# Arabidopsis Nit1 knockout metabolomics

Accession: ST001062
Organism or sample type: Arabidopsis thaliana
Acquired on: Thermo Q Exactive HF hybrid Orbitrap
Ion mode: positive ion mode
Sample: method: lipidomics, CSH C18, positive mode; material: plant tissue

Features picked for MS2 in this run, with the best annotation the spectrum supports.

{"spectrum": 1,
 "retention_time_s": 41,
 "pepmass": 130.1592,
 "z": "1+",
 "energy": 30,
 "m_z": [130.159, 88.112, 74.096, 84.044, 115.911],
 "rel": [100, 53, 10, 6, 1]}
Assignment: The ion is C8H20N+. Likely class: Organonitrogen compounds. Confidence 1.00.
Peak assignments: 74.096 C4H12N+; 88.112 C5H14N+; 130.159 C8H20N+ precursor

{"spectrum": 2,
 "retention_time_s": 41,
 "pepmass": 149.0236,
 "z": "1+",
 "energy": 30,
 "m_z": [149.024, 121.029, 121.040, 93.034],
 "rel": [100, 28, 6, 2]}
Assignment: The ion is C8H5O3+. May be an in-source fragment. Confidence 1.00.
Peak assignments: 93.034 C6H5O+; 121.029 C7H5O2+; 149.024 C8H5O3+ precursor

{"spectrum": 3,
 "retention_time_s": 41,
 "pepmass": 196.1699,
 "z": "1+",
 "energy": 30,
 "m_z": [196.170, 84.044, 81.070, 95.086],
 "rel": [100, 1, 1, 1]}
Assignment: The ion is C12H22NO+. Confidence 1.00.
Peak assignments: 81.070 C6H9+; 84.044 C4H6NO+; 95.086 C7H11+; 196.170 C12H22NO+ precursor

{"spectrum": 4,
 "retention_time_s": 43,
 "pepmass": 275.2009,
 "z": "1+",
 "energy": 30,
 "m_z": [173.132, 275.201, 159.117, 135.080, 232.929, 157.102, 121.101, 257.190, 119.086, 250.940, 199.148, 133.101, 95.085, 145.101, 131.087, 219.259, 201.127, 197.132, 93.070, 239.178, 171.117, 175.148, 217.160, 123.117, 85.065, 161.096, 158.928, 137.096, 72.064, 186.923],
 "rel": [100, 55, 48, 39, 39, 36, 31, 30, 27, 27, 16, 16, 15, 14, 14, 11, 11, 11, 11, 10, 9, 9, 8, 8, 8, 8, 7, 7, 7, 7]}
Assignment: The ion is C18H27O2+. Confidence 0.99.
Peak assignments: 85.065 C5H9O+; 93.070 C7H9+; 95.085 C7H11+; 119.086 C9H11+; 121.101 C9H13+; 123.117 C9H15+; 131.087 C10H11+; 133.101 C10H13+; 135.080 C9H11O+; 137.096 C9H13O+; 145.101 C11H13+; 157.102 C12H13+; 159.117 C12H15+; 161.096 C11H13O+; 171.117 C13H15+; 173.132 C13H17+; 175.148 C13H19+; 197.132 C15H17+; 199.148 C15H19+; 201.127 C14H17O+; 257.190 C18H25O+; 275.201 C18H27O2+ precursor
Possible structures for C18H26O2 [M+H]+ (probability): CC(=O)C=CC=C(C)C=CC1=C(C)C(O)CCC1(C)C (14%); Apo-13-zeaxanthinone, CC(=O)C=CC=C(C)C=CC1=C(C)CC(O)CC1(C)C (9%); not listed (77%)

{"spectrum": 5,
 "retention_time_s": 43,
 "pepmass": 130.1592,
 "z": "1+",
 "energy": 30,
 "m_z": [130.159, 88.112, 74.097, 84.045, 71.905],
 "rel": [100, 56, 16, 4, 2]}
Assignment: The ion is C8H20N+. Likely class: Organonitrogen compounds. Confidence 1.00.
Peak assignments: 74.097 C4H12N+; 88.112 C5H14N+; 130.159 C8H20N+ precursor

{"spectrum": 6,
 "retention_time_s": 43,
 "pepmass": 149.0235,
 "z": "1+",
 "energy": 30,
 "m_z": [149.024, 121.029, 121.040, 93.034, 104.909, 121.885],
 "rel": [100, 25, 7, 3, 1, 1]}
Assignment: The ion is C8H5O3+. May be an in-source fragment. Confidence 1.00.
Peak assignments: 93.034 C6H5O+; 121.029 C7H5O2+; 149.024 C8H5O3+ precursor

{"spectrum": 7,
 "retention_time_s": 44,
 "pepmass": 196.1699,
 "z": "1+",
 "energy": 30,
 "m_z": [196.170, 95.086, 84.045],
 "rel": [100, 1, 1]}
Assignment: The ion is C12H22NO+. Confidence 0.99.
Peak assignments: 84.045 C4H6NO+; 95.086 C7H11+; 196.170 C12H22NO+ precursor

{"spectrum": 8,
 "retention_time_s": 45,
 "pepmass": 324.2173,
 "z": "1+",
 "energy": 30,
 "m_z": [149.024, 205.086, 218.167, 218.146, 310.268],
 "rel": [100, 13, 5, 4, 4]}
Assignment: The ion is C18H30NO4+. Likely class: Benzene and substituted derivatives. Confidence 0.92.
Peak assignments: 149.024 C8H5O3+

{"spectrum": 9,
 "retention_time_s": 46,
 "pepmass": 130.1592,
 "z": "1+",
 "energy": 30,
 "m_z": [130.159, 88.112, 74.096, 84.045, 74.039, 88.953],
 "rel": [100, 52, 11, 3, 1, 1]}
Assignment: The ion is C8H20N+. Likely class: Organonitrogen compounds. Confidence 1.00.
Peak assignments: 74.096 C4H12N+; 88.112 C5H14N+; 130.159 C8H20N+ precursor

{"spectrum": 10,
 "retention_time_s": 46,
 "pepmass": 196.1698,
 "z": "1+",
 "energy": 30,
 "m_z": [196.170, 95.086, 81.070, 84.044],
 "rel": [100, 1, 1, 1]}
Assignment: The ion is C12H22NO+. Confidence 1.00.
Peak assignments: 81.070 C6H9+; 84.044 C4H6NO+; 95.086 C7H11+; 196.170 C12H22NO+ precursor

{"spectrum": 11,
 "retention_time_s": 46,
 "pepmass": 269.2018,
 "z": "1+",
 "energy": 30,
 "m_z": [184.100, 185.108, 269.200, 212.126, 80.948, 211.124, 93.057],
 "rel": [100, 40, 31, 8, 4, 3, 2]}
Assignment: Best structure, with high confidence: 6PPD, CC(C)CC(C)Nc1ccc(Nc2ccccc2)cc1 (C18H24N2, [M+H]+). Likely class: Organonitrogen compounds. Confidence 0.97.
Peak assignments: 184.100 C12H12N2+•; 185.108 C12H13N2+; 269.200 C18H25N2+ precursor
Possible structures for C18H24N2 [M+H]+ (probability): 6PPD, CC(C)CC(C)Nc1ccc(Nc2ccccc2)cc1 (97%); not listed (3%)

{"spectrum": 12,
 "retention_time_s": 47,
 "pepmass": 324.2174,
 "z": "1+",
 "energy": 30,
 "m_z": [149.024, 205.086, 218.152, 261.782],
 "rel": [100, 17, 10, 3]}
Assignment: The ion is C18H30NO4+. Likely class: Benzene and substituted derivatives. Confidence 0.99.
Peak assignments: 149.024 C8H5O3+

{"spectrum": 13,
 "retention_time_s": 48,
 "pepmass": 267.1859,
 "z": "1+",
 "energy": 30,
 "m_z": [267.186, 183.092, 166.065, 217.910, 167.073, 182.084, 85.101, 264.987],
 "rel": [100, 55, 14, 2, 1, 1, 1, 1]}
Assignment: The ion is C18H23N2+. Confidence 1.00.
Peak assignments: 166.065 C12H8N+; 183.092 C12H11N2+; 267.186 C18H23N2+ precursor
Possible structures for C18H22N2 [M+H]+ (probability): CC(C)CC(C)N=C1C=CC(=Nc2ccccc2)C=C1 (30%); CCC(C)C(C)N=C1C=CC(=Nc2ccccc2)C=C1 (4%); not listed (66%)

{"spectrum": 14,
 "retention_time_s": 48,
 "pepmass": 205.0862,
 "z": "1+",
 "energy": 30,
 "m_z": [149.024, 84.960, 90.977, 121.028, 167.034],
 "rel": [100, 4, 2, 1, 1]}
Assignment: The ion is C12H13O3+. May be an in-source fragment. Confidence 1.00.
Peak assignments: 149.024 C8H5O3+

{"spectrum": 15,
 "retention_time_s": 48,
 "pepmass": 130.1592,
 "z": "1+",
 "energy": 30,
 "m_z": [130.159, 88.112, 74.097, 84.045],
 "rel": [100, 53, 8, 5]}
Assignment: The ion is C8H20N+. Likely class: Organonitrogen compounds. Confidence 1.00.
Peak assignments: 74.097 C4H12N+; 88.112 C5H14N+; 130.159 C8H20N+ precursor

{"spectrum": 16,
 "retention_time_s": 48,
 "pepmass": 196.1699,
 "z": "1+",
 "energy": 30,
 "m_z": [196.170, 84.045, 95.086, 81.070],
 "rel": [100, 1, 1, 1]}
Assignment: The ion is C12H22NO+. Confidence 1.00.
Peak assignments: 81.070 C6H9+; 84.045 C4H6NO+; 95.086 C7H11+; 196.170 C12H22NO+ precursor

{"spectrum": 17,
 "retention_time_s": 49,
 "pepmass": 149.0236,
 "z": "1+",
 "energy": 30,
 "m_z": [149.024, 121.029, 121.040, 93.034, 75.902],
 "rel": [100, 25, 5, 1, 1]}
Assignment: The ion is C8H5O3+. Confidence 1.00.
Peak assignments: 93.034 C6H5O+; 121.029 C7H5O2+; 149.024 C8H5O3+ precursor

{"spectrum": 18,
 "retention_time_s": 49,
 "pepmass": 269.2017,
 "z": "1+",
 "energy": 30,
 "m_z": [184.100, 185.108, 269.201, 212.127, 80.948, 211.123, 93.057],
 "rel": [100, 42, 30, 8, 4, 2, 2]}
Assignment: Best structure, with high confidence: 6PPD, CC(C)CC(C)Nc1ccc(Nc2ccccc2)cc1 (C18H24N2, [M+H]+). Likely class: Organonitrogen compounds. Confidence 0.97.
Peak assignments: 184.100 C12H12N2+•; 185.108 C12H13N2+; 269.201 C18H25N2+ precursor
Possible structures for C18H24N2 [M+H]+ (probability): 6PPD, CC(C)CC(C)Nc1ccc(Nc2ccccc2)cc1 (97%); not listed (3%)
